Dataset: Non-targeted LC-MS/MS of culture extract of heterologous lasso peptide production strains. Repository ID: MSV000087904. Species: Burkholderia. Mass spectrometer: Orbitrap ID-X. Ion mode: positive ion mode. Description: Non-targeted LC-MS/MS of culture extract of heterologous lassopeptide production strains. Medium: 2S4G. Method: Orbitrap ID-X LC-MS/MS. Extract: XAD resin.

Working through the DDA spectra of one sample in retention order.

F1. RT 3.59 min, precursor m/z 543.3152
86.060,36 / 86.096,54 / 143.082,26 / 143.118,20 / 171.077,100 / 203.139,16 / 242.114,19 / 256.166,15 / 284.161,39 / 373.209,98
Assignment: C24H43N6O8+; most likely C24H42N6O8 as [M+H]+. No structure assigned. Likely class: Carboxylic acids and derivatives. Confidence 0.97.
Annotated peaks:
- m/z 373.209 C16H29N4O6+
- m/z 284.161 C13H22N3O4+
- m/z 256.166 C12H22N3O3+
- m/z 242.114 C10H16N3O4+
- m/z 203.139 C9H19N2O3+
- m/z 171.077 C7H11N2O3+
- m/z 143.118 C7H15N2O+
- m/z 143.082 C6H11N2O2+
- m/z 86.096 C5H12N+
- m/z 86.060 C4H8NO+

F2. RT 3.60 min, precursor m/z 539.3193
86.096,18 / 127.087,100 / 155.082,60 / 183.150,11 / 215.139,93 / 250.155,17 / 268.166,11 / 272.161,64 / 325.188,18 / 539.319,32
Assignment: C25H43N6O7+; most likely C25H42N6O7 as [M+H]+. No structure assigned. Likely class: Polypeptides. Confidence 0.99.
Possible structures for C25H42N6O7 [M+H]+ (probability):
- CCC(C)C(NC(=O)C1CCCN1C(=O)CN)C(=O)NCC(=O)N1CCCC1C(=O)NC(C(=O)O)C(C)C (25%)
- CC(C)CC(NC(=O)C1CCCN1C(=O)CN)C(=O)NCC(=O)N1CCCC1C(=O)NC(C(=O)O)C(C)C (in silico) (6%)
- not listed (69%)
Annotated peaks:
- m/z 539.319 C25H43N6O7+ (precursor)
- m/z 325.188 C15H25N4O4+
- m/z 272.161 C12H22N3O4+
- m/z 268.166 C13H22N3O3+
- m/z 250.155 C13H20N3O2+
- m/z 215.139 C10H19N2O3+
- m/z 183.150 C10H19N2O+
- m/z 86.096 C5H12N+

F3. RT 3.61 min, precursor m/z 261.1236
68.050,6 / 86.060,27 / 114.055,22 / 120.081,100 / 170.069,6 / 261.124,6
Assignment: [M+H]+ of C14H16N2O3. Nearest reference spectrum cyclo(Phe-4-Hyp), O=C1NC(Cc2ccccc2)C(=O)N2CC(O)CC12; the fit is partial, so an isomer is as likely. Alternative with the same formula: cyclo(-L-Phe-D-6-Hyp) (O=C1C(Cc2ccccc2)NC(=O)C2(O)CCCN12).
Annotated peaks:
- m/z 261.124 C14H17N2O3+ (precursor)
- m/z 120.081 C8H10N+
- m/z 114.055 C5H8NO2+

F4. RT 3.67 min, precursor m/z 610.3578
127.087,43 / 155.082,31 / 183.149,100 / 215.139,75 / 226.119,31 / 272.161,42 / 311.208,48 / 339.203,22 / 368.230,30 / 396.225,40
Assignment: C28H48N7O8+; most likely C28H47N7O8 as [M+H]+. No structure assigned. Confidence 0.97.
Annotated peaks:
- m/z 396.225 C18H30N5O5+
- m/z 339.203 C16H27N4O4+
- m/z 311.208 C15H27N4O3+
- m/z 226.119 C10H16N3O3+
- m/z 215.139 C10H19N2O3+
- m/z 183.149 C10H19N2O+

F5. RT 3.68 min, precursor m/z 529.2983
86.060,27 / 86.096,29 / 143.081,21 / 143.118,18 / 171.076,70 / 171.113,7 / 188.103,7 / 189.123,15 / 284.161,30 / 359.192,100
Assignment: C23H41N6O8+; most likely C23H40N6O8 as [M+H]+. No structure assigned. Confidence 0.98.
Annotated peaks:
- m/z 359.192 C15H27N4O6+
- m/z 284.161 C13H22N3O4+
- m/z 189.123 C8H17N2O3+
- m/z 188.103 C7H14N3O3+
- m/z 171.113 C8H15N2O2+
- m/z 171.076 C7H11N2O3+
- m/z 143.118 C7H15N2O+
- m/z 143.081 C6H11N2O2+
- m/z 86.096 C5H12N+
- m/z 86.060 C4H8NO+

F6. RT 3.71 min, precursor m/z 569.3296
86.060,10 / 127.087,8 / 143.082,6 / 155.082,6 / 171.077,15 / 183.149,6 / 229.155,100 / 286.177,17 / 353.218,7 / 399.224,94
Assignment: C26H45N6O8+; most likely C26H44N6O8 as [M+H]+. No structure assigned. Confidence 0.96.
Annotated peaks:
- m/z 399.224 C18H31N4O6+
- m/z 286.177 C13H24N3O4+
- m/z 229.155 C11H21N2O3+
- m/z 183.149 C10H19N2O+
- m/z 171.077 C7H11N2O3+
- m/z 143.082 C6H11N2O2+
- m/z 86.060 C4H8NO+

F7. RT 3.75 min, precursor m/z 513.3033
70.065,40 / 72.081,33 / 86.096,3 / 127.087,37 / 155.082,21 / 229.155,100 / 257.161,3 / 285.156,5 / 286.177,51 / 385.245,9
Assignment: C23H41N6O7+; most likely C23H40N6O7 as [M+H]+. No structure assigned. Likely class: Polypeptides. Confidence 0.99.
Annotated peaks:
- m/z 385.245 C18H33N4O5+
- m/z 286.177 C13H24N3O4+
- m/z 285.156 C12H21N4O4+
- m/z 229.155 C11H21N2O3+
- m/z 72.081 C4H10N+
- m/z 70.065 C4H8N+

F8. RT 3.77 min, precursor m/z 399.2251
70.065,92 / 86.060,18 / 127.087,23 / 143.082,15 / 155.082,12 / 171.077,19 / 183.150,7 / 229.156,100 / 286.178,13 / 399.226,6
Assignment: C18H31N4O6+; most likely C18H30N4O6 as [M+H]+. No structure assigned. Confidence 0.99.
Annotated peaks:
- m/z 399.226 C18H31N4O6+ (precursor)
- m/z 229.156 C11H21N2O3+
- m/z 183.150 C10H19N2O+
- m/z 171.077 C7H11N2O3+
- m/z 143.082 C6H11N2O2+
- m/z 86.060 C4H8NO+
- m/z 70.065 C4H8N+

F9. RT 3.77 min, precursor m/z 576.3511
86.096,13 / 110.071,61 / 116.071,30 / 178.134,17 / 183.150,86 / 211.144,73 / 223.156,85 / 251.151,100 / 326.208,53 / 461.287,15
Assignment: C28H46N7O6+; most likely C28H45N7O6 as [M+H]+. No structure assigned. Likely class: Polypeptides. Confidence 0.98.
Possible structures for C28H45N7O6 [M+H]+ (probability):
- CC(C)CC(NC(=O)C1CCCN1C(=O)C(CC(C)C)NC(=O)C(N)Cc1cnc[nH]1)C(=O)N1CCCC1C(=O)O (30%)
- CC(C)CC(N)C(=O)NC(Cc1cnc[nH]1)C(=O)N1CCCC1C(=O)NC(CC(C)C)C(=O)N1CCCC1C(=O)O (in silico) (4%)
- not listed (66%)
Annotated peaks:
- m/z 461.287 C23H37N6O4+
- m/z 251.151 C12H19N4O2+
- m/z 223.156 C11H19N4O+
- m/z 211.144 C11H19N2O2+
- m/z 183.150 C10H19N2O+
- m/z 178.134 C10H16N3+
- m/z 116.071 C5H10NO2+
- m/z 110.071 C5H8N3+
- m/z 86.096 C5H12N+

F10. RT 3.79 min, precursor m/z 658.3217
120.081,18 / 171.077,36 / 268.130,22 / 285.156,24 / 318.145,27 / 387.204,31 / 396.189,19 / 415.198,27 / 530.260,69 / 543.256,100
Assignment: C31H44N7O9+; most likely C31H43N7O9 as [M+H]+. No structure assigned. Confidence 0.99.
Annotated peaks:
- m/z 543.256 C26H35N6O7+
- m/z 530.260 C26H36N5O7+
- m/z 415.198 C21H27N4O5+
- m/z 396.189 C17H26N5O6+
- m/z 387.204 C20H27N4O4+
- m/z 285.156 C12H21N4O4+
- m/z 171.077 C7H11N2O3+
- m/z 120.081 C8H10N+

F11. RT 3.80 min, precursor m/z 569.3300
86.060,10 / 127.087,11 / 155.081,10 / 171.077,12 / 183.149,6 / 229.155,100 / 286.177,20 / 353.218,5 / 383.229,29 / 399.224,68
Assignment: C26H45N6O8+; most likely C26H44N6O8 as [M+H]+. No structure assigned. Confidence 0.96.
Annotated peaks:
- m/z 399.224 C18H31N4O6+
- m/z 383.229 C18H31N4O5+
- m/z 286.177 C13H24N3O4+
- m/z 229.155 C11H21N2O3+
- m/z 183.149 C10H19N2O+
- m/z 171.077 C7H11N2O3+
- m/z 86.060 C4H8NO+

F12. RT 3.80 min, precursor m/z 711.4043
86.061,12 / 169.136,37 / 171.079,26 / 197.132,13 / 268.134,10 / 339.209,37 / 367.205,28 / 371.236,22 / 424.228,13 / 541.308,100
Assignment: No confident match or formula.

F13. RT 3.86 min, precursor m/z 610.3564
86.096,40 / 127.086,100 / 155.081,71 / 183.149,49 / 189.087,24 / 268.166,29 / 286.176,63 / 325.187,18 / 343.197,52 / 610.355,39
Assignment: C28H48N7O8+; most likely C28H47N7O8 as [M+H]+. No structure assigned. Likely class: Polypeptides. Confidence 0.96.
Annotated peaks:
- m/z 610.355 C28H48N7O8+ (precursor)
- m/z 343.197 C15H27N4O5+
- m/z 268.166 C13H22N3O3+
- m/z 189.087 C7H13N2O4+
- m/z 183.149 C10H19N2O+
- m/z 86.096 C5H12N+

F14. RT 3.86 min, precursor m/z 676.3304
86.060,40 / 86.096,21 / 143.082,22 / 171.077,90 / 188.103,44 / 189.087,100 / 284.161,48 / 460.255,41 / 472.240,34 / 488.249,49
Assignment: C31H46N7O10+; most likely C31H45N7O10 as [M+H]+. No structure assigned. Likely class: Carboxylic acids and derivatives. Confidence 0.99.
Annotated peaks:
- m/z 472.240 C20H34N5O8+
- m/z 189.087 C7H13N2O4+
- m/z 188.103 C7H14N3O3+
- m/z 171.077 C7H11N2O3+
- m/z 143.082 C6H11N2O2+
- m/z 86.096 C5H12N+
- m/z 86.060 C4H8NO+

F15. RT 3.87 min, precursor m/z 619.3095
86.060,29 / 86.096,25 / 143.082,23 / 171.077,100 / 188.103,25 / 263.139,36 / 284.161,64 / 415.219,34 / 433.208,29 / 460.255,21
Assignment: C29H43N6O9+; most likely C29H42N6O9 as [M+H]+. No structure assigned. Likely class: Carboxylic acids and derivatives. Confidence 0.97.
Possible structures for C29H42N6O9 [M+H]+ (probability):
- CC(C)CC(NC(=O)CNC(=O)C1CC(O)CN1C(=O)C(Cc1ccccc1)NC(=O)CN)C(=O)N1CC(O)CC1C(=O)O (in silico) (12%)
- CCC(C)C(NC(=O)CNC(=O)C1CC(O)CN1C(=O)C(Cc1ccccc1)NC(=O)CN)C(=O)N1CC(O)CC1C(=O)O (in silico) (3%)
- not listed (85%)
Annotated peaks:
- m/z 433.208 C21H29N4O6+
- m/z 415.219 C18H31N4O7+
- m/z 284.161 C13H22N3O4+
- m/z 263.139 C14H19N2O3+
- m/z 188.103 C7H14N3O3+
- m/z 171.077 C7H11N2O3+
- m/z 143.082 C6H11N2O2+
- m/z 86.096 C5H12N+
- m/z 86.060 C4H8NO+

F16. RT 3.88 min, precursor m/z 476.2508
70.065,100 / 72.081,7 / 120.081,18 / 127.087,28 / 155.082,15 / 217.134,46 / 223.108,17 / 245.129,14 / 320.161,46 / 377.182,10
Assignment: C23H34N5O6+; most likely C23H33N5O6 as [M+H]+. No structure assigned. Confidence 0.95.
Possible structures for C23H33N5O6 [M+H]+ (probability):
- CC(C)C(NC(=O)CN)C(=O)N1CCCC1C(=O)NCC(=O)NC(Cc1ccccc1)C(=O)O (in silico) (18%)
- not listed (82%)
Annotated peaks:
- m/z 377.182 C18H25N4O5+ (C5H9NO lost)
- m/z 320.161 C16H22N3O4+
- m/z 245.129 C14H17N2O2+
- m/z 223.108 C11H15N2O3+
- m/z 217.134 C13H17N2O+
- m/z 120.081 C8H10N+
- m/z 72.081 C4H10N+
- m/z 70.065 C4H8N+

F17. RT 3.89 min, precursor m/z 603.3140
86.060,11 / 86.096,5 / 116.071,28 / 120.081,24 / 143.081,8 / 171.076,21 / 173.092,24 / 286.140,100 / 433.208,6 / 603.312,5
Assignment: C29H43N6O8+; most likely C29H42N6O8 as [M+H]+. No structure assigned. Confidence 0.98.
Annotated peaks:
- m/z 603.312 C29H43N6O8+ (precursor)
- m/z 433.208 C21H29N4O6+
- m/z 286.140 C12H20N3O5+
- m/z 173.092 C7H13N2O3+
- m/z 171.076 C7H11N2O3+
- m/z 143.081 C6H11N2O2+
- m/z 120.081 C8H10N+
- m/z 116.071 C5H10NO2+
- m/z 86.096 C5H12N+
- m/z 86.060 C4H8NO+

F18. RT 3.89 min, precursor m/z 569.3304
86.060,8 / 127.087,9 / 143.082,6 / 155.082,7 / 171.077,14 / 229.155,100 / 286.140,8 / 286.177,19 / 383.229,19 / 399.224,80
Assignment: C26H45N6O8+; most likely C26H44N6O8 as [M+H]+. No structure assigned. Confidence 0.96.
Annotated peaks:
- m/z 399.224 C18H31N4O6+
- m/z 383.229 C18H31N4O5+
- m/z 286.177 C13H24N3O4+
- m/z 286.140 C12H20N3O5+
- m/z 229.155 C11H21N2O3+
- m/z 171.077 C7H11N2O3+
- m/z 143.082 C6H11N2O2+
- m/z 86.060 C4H8NO+

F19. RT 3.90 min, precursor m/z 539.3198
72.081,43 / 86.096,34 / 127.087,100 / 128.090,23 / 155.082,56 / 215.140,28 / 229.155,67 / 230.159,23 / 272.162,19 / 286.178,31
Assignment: C25H43N6O7+; most likely C25H42N6O7 as [M+H]+. No structure assigned. Confidence 0.93.
Annotated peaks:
- m/z 229.155 C11H21N2O3+
- m/z 215.140 C10H19N2O3+
- m/z 86.096 C5H12N+
- m/z 72.081 C4H10N+

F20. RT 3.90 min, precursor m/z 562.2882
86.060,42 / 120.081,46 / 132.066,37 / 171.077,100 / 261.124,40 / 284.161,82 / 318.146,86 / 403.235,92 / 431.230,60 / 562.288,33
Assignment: C27H40N5O8+; most likely C27H39N5O8 as [M+H]+. No structure assigned. Confidence 0.98.
Annotated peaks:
- m/z 562.288 C27H40N5O8+ (precursor)
- m/z 431.230 C22H31N4O5+
- m/z 403.235 C21H31N4O4+
- m/z 318.146 C16H20N3O4+
- m/z 284.161 C13H22N3O4+
- m/z 261.124 C14H17N2O3+
- m/z 171.077 C7H11N2O3+
- m/z 132.066 C5H10NO3+
- m/z 120.081 C8H10N+
- m/z 86.060 C4H8NO+

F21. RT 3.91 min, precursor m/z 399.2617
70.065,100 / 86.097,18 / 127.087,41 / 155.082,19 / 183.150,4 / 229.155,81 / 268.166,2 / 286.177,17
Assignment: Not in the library, but it fragments like diprotin A (CCC(C)C(N)C(=O)N1CCCC1C(=O)NC(C(=O)O)C(C)CC) offset by +57.0215 = +C2H3NO. So [M+H]+ of C19H34N4O5. Treat the relationship as a lead only.
Annotated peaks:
- m/z 286.177 C13H24N3O4+
- m/z 268.166 C13H22N3O3+
- m/z 229.155 C11H21N2O3+
- m/z 183.150 C10H19N2O+
- m/z 86.097 C5H12N+
- m/z 70.065 C4H8N+

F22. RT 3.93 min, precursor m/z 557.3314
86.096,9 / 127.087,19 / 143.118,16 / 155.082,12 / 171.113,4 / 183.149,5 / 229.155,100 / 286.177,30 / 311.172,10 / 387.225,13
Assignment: C25H45N6O8+; most likely C25H44N6O8 as [M+H]+. No structure assigned. Confidence 1.00.
Annotated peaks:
- m/z 387.225 C17H31N4O6+
- m/z 311.172 C14H23N4O4+
- m/z 286.177 C13H24N3O4+
- m/z 229.155 C11H21N2O3+
- m/z 183.149 C10H19N2O+
- m/z 171.113 C8H15N2O2+
- m/z 143.118 C7H15N2O+
- m/z 86.096 C5H12N+

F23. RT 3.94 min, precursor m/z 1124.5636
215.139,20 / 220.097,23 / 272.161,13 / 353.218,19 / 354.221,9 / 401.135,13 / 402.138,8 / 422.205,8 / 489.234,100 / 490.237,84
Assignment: No annotation.

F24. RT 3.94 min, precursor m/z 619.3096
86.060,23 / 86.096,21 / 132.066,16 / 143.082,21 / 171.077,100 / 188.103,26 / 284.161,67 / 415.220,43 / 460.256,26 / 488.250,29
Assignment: C29H43N6O9+; most likely C29H42N6O9 as [M+H]+. No structure assigned. Likely class: Carboxylic acids and derivatives. Confidence 1.00.
Possible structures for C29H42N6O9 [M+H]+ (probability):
- CC(C)CC(NC(=O)CNC(=O)C1CC(O)CN1C(=O)C(Cc1ccccc1)NC(=O)CN)C(=O)N1CC(O)CC1C(=O)O (in silico) (12%)
- CCC(C)C(NC(=O)CNC(=O)C1CC(O)CN1C(=O)C(Cc1ccccc1)NC(=O)CN)C(=O)N1CC(O)CC1C(=O)O (in silico) (3%)
- not listed (85%)
Annotated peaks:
- m/z 488.250 C24H34N5O6+
- m/z 415.220 C18H31N4O7+
- m/z 284.161 C13H22N3O4+
- m/z 188.103 C7H14N3O3+
- m/z 171.077 C7H11N2O3+
- m/z 143.082 C6H11N2O2+
- m/z 132.066 C5H10NO3+
- m/z 86.096 C5H12N+
- m/z 86.060 C4H8NO+

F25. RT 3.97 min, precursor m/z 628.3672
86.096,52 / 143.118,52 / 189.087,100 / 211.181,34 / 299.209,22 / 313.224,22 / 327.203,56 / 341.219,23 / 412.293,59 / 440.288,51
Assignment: C28H50N7O9+; most likely C28H49N7O9 as [M+H]+. No structure assigned. Confidence 0.96.
Annotated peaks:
- m/z 440.288 C21H38N5O5+
- m/z 412.293 C20H38N5O4+
- m/z 341.219 C16H29N4O4+
- m/z 327.203 C15H27N4O4+
- m/z 313.224 C15H29N4O3+
- m/z 299.209 C14H27N4O3+
- m/z 211.181 C12H23N2O+
- m/z 189.087 C7H13N2O4+
- m/z 143.118 C7H15N2O+
- m/z 86.096 C5H12N+

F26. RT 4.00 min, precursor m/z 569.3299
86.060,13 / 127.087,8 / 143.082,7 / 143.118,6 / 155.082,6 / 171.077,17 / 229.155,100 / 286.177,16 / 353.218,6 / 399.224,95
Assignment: C26H45N6O8+; most likely C26H44N6O8 as [M+H]+. No structure assigned. Confidence 0.96.
Annotated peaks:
- m/z 399.224 C18H31N4O6+
- m/z 286.177 C13H24N3O4+
- m/z 229.155 C11H21N2O3+
- m/z 171.077 C7H11N2O3+
- m/z 143.118 C7H15N2O+
- m/z 143.082 C6H11N2O2+
- m/z 86.060 C4H8NO+

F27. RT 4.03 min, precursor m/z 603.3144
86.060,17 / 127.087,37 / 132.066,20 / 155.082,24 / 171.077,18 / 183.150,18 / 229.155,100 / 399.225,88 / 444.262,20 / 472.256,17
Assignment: C29H43N6O8+; most likely C29H42N6O8 as [M+H]+. No structure assigned. Confidence 0.95.
Annotated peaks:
- m/z 472.256 C24H34N5O5+
- m/z 444.262 C23H34N5O4+
- m/z 399.225 C18H31N4O6+
- m/z 229.155 C11H21N2O3+
- m/z 183.150 C10H19N2O+
- m/z 171.077 C7H11N2O3+
- m/z 132.066 C5H10NO3+
- m/z 86.060 C4H8NO+

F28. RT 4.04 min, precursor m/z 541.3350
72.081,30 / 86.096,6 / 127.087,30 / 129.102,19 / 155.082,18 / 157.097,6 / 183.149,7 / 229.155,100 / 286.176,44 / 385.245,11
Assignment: C25H45N6O7+; most likely C25H44N6O7 as [M+H]+. No structure assigned. Likely class: Polypeptides. Confidence 0.99.
Annotated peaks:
- m/z 385.245 C18H33N4O5+
- m/z 286.176 C13H24N3O4+
- m/z 229.155 C11H21N2O3+
- m/z 183.149 C10H19N2O+
- m/z 157.097 C7H13N2O2+
- m/z 129.102 C6H13N2O+
- m/z 86.096 C5H12N+
- m/z 72.081 C4H10N+

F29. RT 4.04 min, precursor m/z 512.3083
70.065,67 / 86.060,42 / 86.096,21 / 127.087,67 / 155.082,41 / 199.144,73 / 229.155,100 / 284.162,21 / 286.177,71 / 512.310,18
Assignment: C24H42N5O7+; most likely C24H41N5O7 as [M+H]+. No structure assigned. Likely class: Polypeptides. Confidence 0.97.
Annotated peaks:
- m/z 512.310 C24H42N5O7+ (precursor)
- m/z 229.155 C11H21N2O3+
- m/z 199.144 C10H19N2O2+
- m/z 86.096 C5H12N+
- m/z 86.060 C4H8NO+
- m/z 70.065 C4H8N+

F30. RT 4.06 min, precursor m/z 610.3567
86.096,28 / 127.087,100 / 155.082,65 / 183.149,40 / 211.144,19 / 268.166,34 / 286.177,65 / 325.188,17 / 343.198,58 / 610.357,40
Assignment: C28H48N7O8+; most likely C28H47N7O8 as [M+H]+. No structure assigned. Likely class: Polypeptides. Confidence 0.97.
Annotated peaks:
- m/z 610.357 C28H48N7O8+ (precursor)
- m/z 343.198 C15H27N4O5+
- m/z 325.188 C15H25N4O4+
- m/z 268.166 C13H22N3O3+
- m/z 211.144 C11H19N2O2+
- m/z 183.149 C10H19N2O+
- m/z 86.096 C5H12N+
